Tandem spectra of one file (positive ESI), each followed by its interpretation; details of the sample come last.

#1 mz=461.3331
(231.170, 100%) (C11H23N2O3+); (86.096, 52%) (C5H12N+)
(245.112, 23%) (C10H17N2O5+); (232.175, 8%)
(118.087, 4%) (C5H12NO2+); (246.112, 4%)
(234.115, 3%); (187.142, 3%)
(215.132, 2%); (87.097, 2%)
(147.074, 2%); (110.071, 2%)
(346.155, 2%); (136.075, 2%)
Call: The ion is C22H45N4O6+. Class: Carboxylic acids and derivatives. Retention time: 38 s.

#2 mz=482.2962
(270.144, 100%) (C12H20N3O4+); (173.093, 21%)
(284.160, 15%) (C13H22N3O4+); (271.147, 10%)
(110.070, 8%) (C5H8N3+); (253.132, 8%) (C16H17N2O+)
(86.096, 7%) (C5H12N+); (213.161, 7%)
(479.298, 6%); (364.235, 6%)
(130.065, 5%) (C9H8N+); (229.156, 5%)
(251.150, 5%) (C12H19N4O2+); (365.251, 5%)
(480.299, 4%); (185.164, 4%)
(166.060, 3%); (136.071, 3%)
(120.082, 3%); (236.128, 3%)
(129.100, 3%); (234.115, 3%)
(420.216, 3%); (138.065, 2%)
(351.187, 2%); (274.137, 2%)
(187.087, 2%); (155.116, 2%)
(167.119, 2%); (120.064, 2%)
(178.104, 2%); (223.151, 2%)
(235.119, 2%)
Call: Likely formula C23H39N5O6 ([M+H]+, ion C23H40N5O6+). Class: Polypeptides. Retention time: 97 s.

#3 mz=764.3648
(764.364, 100%) (C35H54N7O10S+ (precursor)); (196.060, 19%)
(244.164, 17%) (C11H22N3O3+); (277.085, 12%)
(217.134, 12%); (213.087, 5%)
(700.365, 4%); (178.049, 4%) (C9H8NO3+)
(195.077, 4%); (185.090, 4%)
(167.082, 4%); (226.156, 3%)
(488.285, 3%); (259.074, 3%)
(147.113, 3%); (130.084, 3%)
(129.101, 3%); (746.349, 2%) (C35H52N7O9S+)
(181.096, 2%) (C9H13N2O2+); (245.167, 2%)
(391.231, 2%) (C19H35O8+); (310.138, 2%)
(701.368, 2%); (218.137, 2%)
(521.204, 2%) (C24H33N4O7S+); (125.069, 2%)
(115.039, 1%) (C5H7O3+); (245.125, 1%)
(214.089, 1%); (747.350, 1%)
(635.302, 1%) (C29H43N6O10+); (84.082, 1%)
(489.287, 1%); (244.127, 1%)
(571.324, 1%); (84.042, 1%)
Call: Likely formula C35H53N7O10S ([M+H]+, ion C35H54N7O10S+). Class: Polypeptides. Retention time: 124 s.
Candidates for C35H53N7O10S [M+H]+, with the chance of each: CS(=O)CCC(NC(=O)C(N)CCC(=O)O)C(=O)N1CCCC1C(=O)NC(Cc1ccccc1)C(=O)N1CCCC1C(=O)NC(CCCCN)C(=O)O (in silico), p=23%; something else, p=77%

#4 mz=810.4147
(810.414, 100%) (C39H56N9O10+ (precursor)); (136.075, 36%) (C8H10NO+)
(244.128, 26%) (C10H18N3O4+); (567.292, 25%)
(129.101, 23%) (C6H13N2O+); (181.097, 23%) (C9H13N2O2+)
(568.295, 7%); (292.127, 7%) (C12H16N6O3+•)
(240.133, 7%) (C11H18N3O3+); (391.193, 7%)
(84.079, 6%); (420.222, 6%)
(120.079, 5%); (239.147, 5%) (C10H23O6+)
(147.075, 5%) (C5H11N2O3+); (231.150, 4%)
(549.279, 4%); (137.079, 4%)
(245.131, 4%); (182.100, 4%)
(202.085, 4%) (C12H12NO2+); (275.102, 4%)
(258.161, 3%); (275.139, 3%) (C15H19N2O3+)
(130.050, 3%) (C5H8NO3+); (209.099, 3%)
(257.164, 3%) (C16H21N2O+); (642.313, 2%)
(432.221, 2%) (C20H34NO9+); (519.281, 2%)
(130.104, 2%); (264.137, 2%) (C18H18NO+)
(293.134, 2%); (392.197, 2%)
(119.047, 2%); (139.087, 2%) (C7H11N2O+)
Call: Likely formula C39H55N9O10 ([M+H]+, ion C39H56N9O10+). Class: Polypeptides. Retention time: 130 s.
Candidates for C39H55N9O10 [M+H]+, with the chance of each: NCCCCC(NC(=O)C(CCC(N)=O)NC(=O)C(N)Cc1ccc(O)cc1)C(=O)NC(Cc1ccccc1)C(=O)N1CCCC1C(=O)NC(CCC(N)=O)C(=O)O (in silico), p=12%; something else, p=88%

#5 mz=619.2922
(341.182, 100%) (C17H27NO6+•); (244.129, 27%) (C10H18N3O4+)
(342.184, 14%); (147.076, 9%) (C5H11N2O3+)
(251.121, 6%) (C13H19N2OS+); (279.116, 6%)
(376.168, 4%); (206.100, 4%)
(120.081, 4%); (245.132, 3%)
(130.049, 3%); (227.103, 3%)
(104.052, 3%); (343.185, 2%)
Call: Likely formula C29H42N6O7S ([M+H]+, ion C29H43N6O7S+). Class: Polypeptides. Retention time: 142 s.
Candidates for C29H42N6O7S [M+H]+, with the chance of each: CSCCC(N)C(=O)NC(Cc1ccccc1)C(=O)N1CCCC1C(=O)N1CCCC1C(=O)NC(CCC(N)=O)C(=O)O (in silico), p=22%; something else, p=78%

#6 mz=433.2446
(173.091, 100%) (C7H13N2O3+); (120.080, 58%)
(187.107, 40%) (C8H15N2O3+); (86.096, 25%) (C5H12N+)
(247.144, 24%) (C14H19N2O2+); (219.150, 22%)
(116.070, 22%) (C5H10NO2+); (247.111, 20%)
(318.181, 13%); (233.165, 13%)
(211.143, 11%) (C11H19N2O2+); (244.164, 8%)
(261.160, 7%); (320.162, 6%)
(129.103, 6%); (174.095, 6%)
(121.083, 5%); (84.081, 5%) (C5H10N+)
(341.218, 5%) (C16H29N4O4+); (110.071, 5%) (C5H8N3+)
(328.697, 5%); (248.147, 4%)
(188.109, 4%); (244.130, 4%)
(87.099, 3%); (220.152, 3%)
(431.220, 3%); (147.077, 3%)
(263.139, 3%); (433.241, 3%) (C22H33N4O5+ (precursor))
(319.183, 3%); (147.113, 3%)
(201.122, 3%); (234.166, 3%)
(185.129, 3%); (329.692, 2%)
Call: Likely formula C22H32N4O5 ([M+H]+, ion C22H33N4O5+). Retention time: 143 s.

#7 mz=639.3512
(639.351, 100%) (C33H47N6O7+ (precursor)); (132.080, 69%) (C9H10N+)
(201.139, 45%) (C13H17N2+); (257.129, 33%)
(229.134, 23%); (395.229, 15%)
(411.204, 9%) (C24H29NO5+•); (167.079, 7%) (C6H9N5O+•)
(133.084, 6%); (202.141, 6%)
(258.131, 6%); (139.085, 6%) (C7H11N2O+)
(117.057, 4%); (542.295, 4%) (C28H40N5O6+)
(130.065, 3%) (C9H8N+); (354.184, 3%) (C25H24NO+)
(298.175, 3%) (C14H24N3O4+); (244.130, 3%)
(396.231, 2%); (230.138, 2%)
(412.202, 2%); (84.080, 2%)
(621.336, 2%); (197.128, 2%)
(183.150, 2%); (287.187, 2%)
(116.069, 1%); (105.069, 1%)
(169.135, 1%); (349.227, 1%)
Call: Likely formula C33H46N6O7 ([M+H]+, ion C33H47N6O7+). Retention time: 161 s.

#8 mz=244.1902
(120.080, 100%); (98.059, 36%) (C5H8NO+)
(118.086, 28%) (C5H12NO2+); (154.074, 17%)
(130.072, 14%); (198.184, 12%) (C12H24NO+)
(144.957, 11%); (131.083, 11%)
(217.130, 11%); (147.108, 10%)
(184.114, 10%); (188.079, 10%)
(111.074, 9%); (115.054, 9%) (C9H7+)
(103.047, 9%); (142.076, 8%)
(83.049, 8%) (C5H7O+); (201.991, 7%)
(158.106, 7%); (172.107, 7%)
(217.071, 6%); (157.097, 5%)
Call: The ion is C13H26NO3+. Retention time: 209 s.

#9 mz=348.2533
(166.085, 100%) (C9H12NO2+); (120.079, 55%)
(348.249, 11%) (C21H34NO3+ (precursor)); (135.030, 9%)
(211.022, 9%); (314.088, 8%)
(130.109, 8%); (254.860, 8%)
(267.961, 8%); (84.959, 8%)
(98.062, 8%); (167.086, 8%)
(330.251, 8%); (119.976, 7%)
(266.075, 7%); (209.855, 7%)
(212.903, 7%); (121.084, 7%)
(159.007, 7%); (330.837, 7%)
(149.061, 6%); (243.029, 6%)
(335.003, 6%); (131.085, 6%) (C10H11+)
(304.940, 6%); (336.960, 6%)
(305.110, 6%); (231.083, 5%)
(268.069, 5%); (282.859, 4%)
(208.972, 4%)
Call: The ion is C21H34NO3+. Class: Carboxylic acids and derivatives. Retention time: 312 s.

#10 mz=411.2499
(285.241, 100%) (C17H33O3+); (183.041, 71%) (C5H12O5P+)
(201.053, 28%); (286.246, 22%)
(98.983, 20%) (H4O4P+); (127.015, 19%) (C2H8O4P+)
(155.010, 9%) (C3H8O5P+); (184.043, 8%)
(95.085, 7%) (C7H11+); (109.100, 6%) (C8H13+)
(97.096, 4%); (85.100, 4%)
(393.243, 3%); (83.085, 3%)
(171.966, 3%); (211.203, 3%)
(299.018, 3%); (81.069, 3%)
(349.066, 3%); (111.119, 2%)
(115.054, 2%); (316.831, 2%)
(355.134, 2%); (361.101, 2%)
(197.141, 2%); (276.115, 2%)
(299.102, 2%); (112.113, 2%)
(247.134, 2%); (185.054, 2%)
Call: Likely formula C19H39O7P ([M+H]+, ion C19H40O7P+). Class: Glycerophospholipids. Retention time: 317 s.
Candidates for C19H39O7P [M+H]+, with the chance of each: CCCCCCCCCCCCCC(=O)OCC(O)COP(=O)(O)OCC (in silico), p=16%; something else, p=84%

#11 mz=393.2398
(183.041, 100%) (C5H12O5P+); (98.984, 33%) (H4O4P+)
(155.011, 15%); (184.043, 14%)
(225.070, 9%); (136.997, 8%)
(138.947, 8%); (211.215, 8%)
(200.989, 7%); (351.089, 7%)
(116.000, 7%); (116.990, 7%)
(217.136, 7%); (310.861, 7%)
(345.228, 7%); (341.161, 6%)
(124.997, 6%); (139.915, 6%)
(358.065, 6%); (391.236, 6%)
(173.022, 6%); (324.055, 6%)
(205.011, 5%); (216.916, 5%)
(120.080, 5%); (201.072, 5%)
(173.987, 5%); (174.011, 5%)
(140.066, 4%); (193.914, 4%)
(198.876, 4%); (226.913, 4%)
Call: The ion is C19H38O6P+. Another ion of the same compound would help confirm this. Retention time: 319 s.

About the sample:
Study organism: Homo sapiens
Instrument: maXis
Sample: strain: Peptostreptococcaceae sp. AS15; medium: tryptic soy broth; method: C18 reverse phase, positive ESI, maXis Impact HD; extract: SPE, 100% methanol elution; material: culture supernatant; setting: anaerobic
Data set: HMP cultures full set
